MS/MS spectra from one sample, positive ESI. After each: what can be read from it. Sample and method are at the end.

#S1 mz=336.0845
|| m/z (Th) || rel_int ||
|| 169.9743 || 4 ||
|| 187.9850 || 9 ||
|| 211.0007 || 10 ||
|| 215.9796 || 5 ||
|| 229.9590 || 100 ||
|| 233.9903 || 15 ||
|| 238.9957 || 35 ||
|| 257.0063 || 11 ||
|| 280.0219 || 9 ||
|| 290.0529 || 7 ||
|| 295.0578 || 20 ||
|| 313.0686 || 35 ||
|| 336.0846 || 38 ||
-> Unknown. Eluted at 578 s.

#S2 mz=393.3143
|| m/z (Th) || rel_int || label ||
|| 55.0545 || 2 || C4H7+ ||
|| 57.0701 || 3 || C4H9+ ||
|| 69.0698 || 16 || C5H9+ ||
|| 81.0697 || 3 || C6H9+ ||
|| 83.0853 || 7 || C6H11+ ||
|| 95.0854 || 4 || C7H11+ ||
|| 97.0646 || 3 || C6H9O+ ||
|| 97.1010 || 3 || C7H13+ ||
|| 109.1010 || 4 || C8H13+ ||
|| 123.1165 || 3 || C9H15+ ||
|| 125.1323 || 2 || C9H17+ ||
|| 131.0853 || 3 || C10H11+ ||
|| 155.0851 || 3 || C12H11+ ||
|| 157.1008 || 4 || C12H13+ ||
|| 171.1165 || 2 || C13H15+ ||
|| 173.0957 || 5 || C12H13O+ ||
|| 181.1007 || 2 || C14H13+ ||
|| 182.1176 || 2 ||  ||
|| 183.1165 || 3 || C14H15+ ||
|| 185.1320 || 1 || C14H17+ ||
|| 195.1163 || 5 || C15H15+ ||
|| 197.1322 || 3 || C15H17+ ||
|| 199.1115 || 2 || C14H15O+ ||
|| 209.1321 || 2 || C16H17+ ||
|| 213.1272 || 3 || C15H17O+ ||
|| 214.1345 || 3 || C15H18O+• ||
|| 223.1478 || 2 || C17H19+ ||
|| 227.1425 || 4 || C16H19O+ ||
|| 241.1581 || 4 || C17H21O+ ||
|| 249.1632 || 3 || C19H21+ ||
|| 251.1788 || 3 || C19H23+ ||
|| 267.1736 || 3 || C19H23O+ ||
|| 268.1814 || 4 || C19H24O+• ||
|| 269.1892 || 4 || C19H25O+ ||
|| 309.2208 || 3 || C22H29O+ ||
|| 393.3141 || 100 || precursor ||
-> The ion is C28H41O+. Eluted at 579 s.

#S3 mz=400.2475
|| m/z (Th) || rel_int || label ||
|| 73.0283 || 6 ||  ||
|| 79.0541 || 9 || C6H7+ ||
|| 81.0698 || 14 || C6H9+ ||
|| 84.0442 || 17 || C4H6NO+ ||
|| 93.0698 || 9 || C7H9+ ||
|| 95.0853 || 12 || C7H11+ ||
|| 105.0697 || 27 || C8H9+ ||
|| 107.0853 || 26 || C8H11+ ||
|| 109.1010 || 10 || C8H13+ ||
|| 119.0856 || 10 || C9H11+ ||
|| 121.0282 || 6 || C7H5O2+ ||
|| 121.1010 || 9 || C9H13+ ||
|| 131.0853 || 10 || C10H11+ ||
|| 133.1009 || 9 || C10H13+ ||
|| 144.0655 || 6 ||  ||
|| 145.1009 || 36 || C11H13+ ||
|| 147.1167 || 6 || C11H15+ ||
|| 152.0339 || 9 || C7H6NO3+ ||
|| 152.0704 || 8 || C8H10NO2+ ||
|| 156.0652 || 8 || C7H10NO3+ ||
|| 159.1165 || 17 || C12H15+ ||
|| 161.1320 || 6 || C12H17+ ||
|| 163.1478 || 6 || C12H19+ ||
|| 170.0445 || 7 || C7H8NO4+ ||
|| 173.1320 || 7 || C13H17+ ||
|| 178.0858 || 19 || C10H12NO2+ ||
|| 182.0806 || 10 || C9H12NO3+ ||
|| 188.0550 || 13 ||  ||
|| 196.0965 || 42 || C10H14NO3+ ||
|| 200.0914 || 11 ||  ||
|| 201.1634 || 100 || C15H21+ ||
|| 202.1667 || 8 ||  ||
|| 229.1947 || 8 ||  ||
|| 332.1847 || 6 || C19H26NO4+ ||
|| 382.2352 || 19 ||  ||
|| 400.2460 || 34 || precursor ||
-> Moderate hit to Altersetin, CC=CC=CC1C=CC2CC(C)CCC2C1(C)C(O)=C1C(=O)C(C(C)O)N=C1O; C24H33NO4 as [M+H]+. The formula is firmer than the structure. Ambiguous: CC=CC=CC1C=CC2CC(C)CCC2C1(C)C(=O)c1c(O)[nH]c(C(C)O)c1O fits too. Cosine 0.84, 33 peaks. Eluted at 578 s.

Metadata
Sample origin: Alternaria
MS platform: Q Exactive
Study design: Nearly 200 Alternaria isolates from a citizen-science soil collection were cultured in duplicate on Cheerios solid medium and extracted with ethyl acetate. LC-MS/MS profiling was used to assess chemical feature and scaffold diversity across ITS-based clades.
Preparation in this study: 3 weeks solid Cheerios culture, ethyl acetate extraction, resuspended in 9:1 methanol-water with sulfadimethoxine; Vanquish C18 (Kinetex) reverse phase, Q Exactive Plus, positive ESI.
Extract: ethyl acetate
Time: 3 weeks
Material: fungal culture extract
Method: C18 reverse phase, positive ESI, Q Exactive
Dataset: Chemical and Genetic Fungal Diversity
Repository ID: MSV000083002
